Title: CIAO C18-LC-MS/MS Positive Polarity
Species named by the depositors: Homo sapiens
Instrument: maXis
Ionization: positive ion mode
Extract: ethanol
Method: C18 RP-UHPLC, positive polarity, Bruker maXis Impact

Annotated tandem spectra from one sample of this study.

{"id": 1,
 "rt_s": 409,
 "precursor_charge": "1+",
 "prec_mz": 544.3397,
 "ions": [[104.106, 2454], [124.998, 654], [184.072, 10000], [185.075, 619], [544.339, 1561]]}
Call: Level 3: LPC 20:4 | C28H50NO7P | [M+H]+.
Assigned peaks: m/z 544.339 precursor; m/z 184.072 C5H15NO4P+; m/z 124.998 C2H6O4P+; m/z 104.106 C5H14NO+

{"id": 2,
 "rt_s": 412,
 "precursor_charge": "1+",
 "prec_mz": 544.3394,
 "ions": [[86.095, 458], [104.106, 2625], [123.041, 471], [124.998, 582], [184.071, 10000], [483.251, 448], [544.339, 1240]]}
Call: lysophosphatidylcholine; LPC 20:4; C28H50NO7P; [M+H]+.
Assigned peaks: m/z 544.339 precursor; m/z 184.071 C5H15NO4P+; m/z 124.998 C2H6O4P+; m/z 104.106 C5H14NO+; m/z 86.095 C5H12N+

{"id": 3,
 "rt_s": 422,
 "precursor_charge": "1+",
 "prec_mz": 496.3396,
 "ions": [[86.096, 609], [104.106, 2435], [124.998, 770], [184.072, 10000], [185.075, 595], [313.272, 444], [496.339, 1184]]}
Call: Lipid: LPC 16:0 (C24H50NO7P, [M+H]+).
Assigned peaks: m/z 496.339 precursor; m/z 313.272 C19H37O3+ (loss of C5H14NO4P); m/z 184.072 C5H15NO4P+; m/z 124.998 C2H6O4P+; m/z 104.106 C5H14NO+; m/z 86.096 C5H12N+

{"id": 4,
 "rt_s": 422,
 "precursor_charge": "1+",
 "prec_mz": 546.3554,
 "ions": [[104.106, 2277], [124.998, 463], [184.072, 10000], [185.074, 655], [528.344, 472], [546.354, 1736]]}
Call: Level 3: LPC 20:3 | C28H52NO7P | [M+H]+.
Assigned peaks: m/z 546.354 precursor; m/z 528.344 C28H51NO6P+ (loss of H2O); m/z 184.072 C5H15NO4P+; m/z 124.998 C2H6O4P+; m/z 104.106 C5H14NO+

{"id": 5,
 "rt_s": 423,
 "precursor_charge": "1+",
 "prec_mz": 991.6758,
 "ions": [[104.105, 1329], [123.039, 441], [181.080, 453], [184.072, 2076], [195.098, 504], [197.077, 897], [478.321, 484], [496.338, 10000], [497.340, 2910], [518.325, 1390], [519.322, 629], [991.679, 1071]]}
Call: Composition C48H101N2O14P2+; not identified further. Likely class: Glycerophospholipids. Estimated probability 0.97.
Assigned peaks: m/z 184.072 C5H15NO4P+; m/z 104.105 C5H14NO+

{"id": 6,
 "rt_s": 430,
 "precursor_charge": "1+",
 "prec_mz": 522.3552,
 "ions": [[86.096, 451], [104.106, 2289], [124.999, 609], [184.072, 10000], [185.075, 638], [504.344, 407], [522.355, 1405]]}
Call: LPC 18:1, C26H52NO7P, [M+H]+; lysophosphatidylcholine by its class-specific fragments.
Assigned peaks: m/z 522.355 precursor; m/z 504.344 C26H51NO6P+ (loss of H2O); m/z 184.072 C5H15NO4P+; m/z 124.999 C2H6O4P+; m/z 104.106 C5H14NO+; m/z 86.096 C5H12N+

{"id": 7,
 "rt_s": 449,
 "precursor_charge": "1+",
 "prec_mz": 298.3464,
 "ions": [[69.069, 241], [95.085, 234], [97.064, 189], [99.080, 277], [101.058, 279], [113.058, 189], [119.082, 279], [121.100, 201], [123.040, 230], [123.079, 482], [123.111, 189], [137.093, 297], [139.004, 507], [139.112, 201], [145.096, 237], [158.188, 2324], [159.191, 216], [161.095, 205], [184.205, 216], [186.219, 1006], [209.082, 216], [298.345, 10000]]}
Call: Composition C20H44N+; not identified further. Likely class: Organonitrogen compounds. Estimated probability 0.96.
Assigned peaks: m/z 298.345 precursor; m/z 186.219 C12H28N+ (loss of C8H16); m/z 184.205 C12H26N+ (loss of C8H18); m/z 158.188 C10H24N+ (loss of C10H20); m/z 69.069 C5H9+

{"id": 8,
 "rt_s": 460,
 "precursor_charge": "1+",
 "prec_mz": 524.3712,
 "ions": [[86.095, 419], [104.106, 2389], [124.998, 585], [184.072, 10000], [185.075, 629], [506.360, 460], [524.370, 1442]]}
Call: [M+H]+ of LPC 18:0, C26H54NO7P (rule-based lipid annotation).
Assigned peaks: m/z 524.370 precursor; m/z 184.072 C5H15NO4P+; m/z 124.998 C2H6O4P+; m/z 104.106 C5H14NO+; m/z 86.095 C5H12N+

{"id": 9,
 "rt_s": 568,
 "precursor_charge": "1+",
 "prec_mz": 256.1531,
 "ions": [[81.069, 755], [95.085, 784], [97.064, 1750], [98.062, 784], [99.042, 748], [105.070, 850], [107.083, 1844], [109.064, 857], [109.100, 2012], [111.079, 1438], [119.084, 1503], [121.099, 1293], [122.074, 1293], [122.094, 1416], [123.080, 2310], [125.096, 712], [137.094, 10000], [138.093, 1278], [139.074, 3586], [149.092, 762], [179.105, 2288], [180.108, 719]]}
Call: Composition C13H22NO4+; not identified further. Estimated probability 0.97.
Assigned peaks: m/z 179.105 C11H15O2+ (loss of C2H7NO2); m/z 139.074 C8H11O2+ (loss of C5H11NO2); m/z 137.094 C9H13O+ (loss of C4H9NO3); m/z 125.096 C8H13O+ (loss of C5H9NO3); m/z 122.094 C8H12N+ (loss of C5H10O4); m/z 121.099 C9H13+ (loss of C4H9NO4); m/z 119.084 C9H11+ (loss of C4H11NO4); m/z 111.079 C7H11O+ (loss of C6H11NO3); m/z 109.100 C8H13+ (loss of C5H9NO4); m/z 109.064 C7H9O+ (loss of C6H13NO3); m/z 107.083 C8H11+ (loss of C5H11NO4); m/z 105.070 C8H9+ (loss of C5H13NO4); m/z 99.042 C5H7O2+ (loss of C8H15NO2); m/z 97.064 C6H9O+ (loss of C7H13NO3); m/z 95.085 C7H11+ (loss of C6H11NO4); m/z 81.069 C6H9+ (loss of C7H13NO4)

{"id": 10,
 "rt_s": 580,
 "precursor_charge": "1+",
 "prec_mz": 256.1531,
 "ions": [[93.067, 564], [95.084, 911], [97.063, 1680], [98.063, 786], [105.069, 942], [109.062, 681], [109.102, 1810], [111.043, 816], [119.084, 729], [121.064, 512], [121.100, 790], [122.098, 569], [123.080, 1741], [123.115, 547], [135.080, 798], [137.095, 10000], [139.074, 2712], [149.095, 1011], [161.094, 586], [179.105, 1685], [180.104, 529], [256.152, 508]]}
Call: Composition C13H22NO4+; not identified further. Estimated probability 0.97.
Assigned peaks: m/z 256.152 precursor; m/z 179.105 C11H15O2+ (loss of C2H7NO2); m/z 161.094 C11H13O+ (loss of C2H9NO3); m/z 149.095 C10H13O+ (loss of C3H9NO3); m/z 139.074 C8H11O2+ (loss of C5H11NO2); m/z 137.095 C9H13O+ (loss of C4H9NO3); m/z 135.080 C9H11O+ (loss of C4H11NO3); m/z 123.115 C9H15+ (loss of C4H7NO4); m/z 121.100 C9H13+ (loss of C4H9NO4); m/z 121.064 C8H9O+ (loss of C5H13NO3); m/z 119.084 C9H11+ (loss of C4H11NO4); m/z 111.043 C6H7O2+ (loss of C7H15NO2); m/z 105.069 C8H9+ (loss of C5H13NO4); m/z 97.063 C6H9O+ (loss of C7H13NO3); m/z 95.084 C7H11+ (loss of C6H11NO4)

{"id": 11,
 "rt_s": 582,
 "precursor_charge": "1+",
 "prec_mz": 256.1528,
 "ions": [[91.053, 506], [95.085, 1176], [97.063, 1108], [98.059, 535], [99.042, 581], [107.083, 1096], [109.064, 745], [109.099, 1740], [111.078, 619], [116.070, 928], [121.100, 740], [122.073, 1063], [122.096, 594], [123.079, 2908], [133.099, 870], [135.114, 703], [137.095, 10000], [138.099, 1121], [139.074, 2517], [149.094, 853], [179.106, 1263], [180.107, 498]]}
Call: Composition C13H22NO4+; not identified further. Estimated probability 0.97.
Assigned peaks: m/z 179.106 C11H15O2+ (loss of C2H7NO2); m/z 149.094 C10H13O+ (loss of C3H9NO3); m/z 139.074 C8H11O2+ (loss of C5H11NO2); m/z 137.095 C9H13O+ (loss of C4H9NO3); m/z 135.114 C10H15+ (loss of C3H7NO4); m/z 133.099 C10H13+ (loss of C3H9NO4); m/z 122.096 C8H12N+ (loss of C5H10O4); m/z 121.100 C9H13+ (loss of C4H9NO4); m/z 116.070 C5H10NO2+ (loss of C8H12O2); m/z 109.099 C8H13+ (loss of C5H9NO4); m/z 109.064 C7H9O+ (loss of C6H13NO3); m/z 107.083 C8H11+ (loss of C5H11NO4); m/z 99.042 C5H7O2+ (loss of C8H15NO2); m/z 98.059 C5H8NO+ (loss of C8H14O3); m/z 97.063 C6H9O+ (loss of C7H13NO3); m/z 95.085 C7H11+ (loss of C6H11NO4); m/z 91.053 C7H7+ (loss of C6H15NO4)

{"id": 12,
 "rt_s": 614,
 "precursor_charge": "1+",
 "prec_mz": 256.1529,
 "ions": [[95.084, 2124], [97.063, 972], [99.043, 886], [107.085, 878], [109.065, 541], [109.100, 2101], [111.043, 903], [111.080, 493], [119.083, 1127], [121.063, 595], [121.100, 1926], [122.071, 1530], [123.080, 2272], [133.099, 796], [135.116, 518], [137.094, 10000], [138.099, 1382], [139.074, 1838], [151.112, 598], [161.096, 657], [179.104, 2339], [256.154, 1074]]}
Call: Composition C13H22NO4+; not identified further. Estimated probability 0.97.
Assigned peaks: m/z 256.154 precursor; m/z 179.104 C11H15O2+ (loss of C2H7NO2); m/z 161.096 C11H13O+ (loss of C2H9NO3); m/z 139.074 C8H11O2+ (loss of C5H11NO2); m/z 137.094 C9H13O+ (loss of C4H9NO3); m/z 135.116 C10H15+ (loss of C3H7NO4); m/z 133.099 C10H13+ (loss of C3H9NO4); m/z 121.100 C9H13+ (loss of C4H9NO4); m/z 121.063 C8H9O+ (loss of C5H13NO3); m/z 119.083 C9H11+ (loss of C4H11NO4); m/z 111.080 C7H11O+ (loss of C6H11NO3); m/z 111.043 C6H7O2+ (loss of C7H15NO2); m/z 109.100 C8H13+ (loss of C5H9NO4); m/z 109.065 C7H9O+ (loss of C6H13NO3); m/z 107.085 C8H11+ (loss of C5H11NO4); m/z 99.043 C5H7O2+ (loss of C8H15NO2); m/z 97.063 C6H9O+ (loss of C7H13NO3); m/z 95.084 C7H11+ (loss of C6H11NO4)
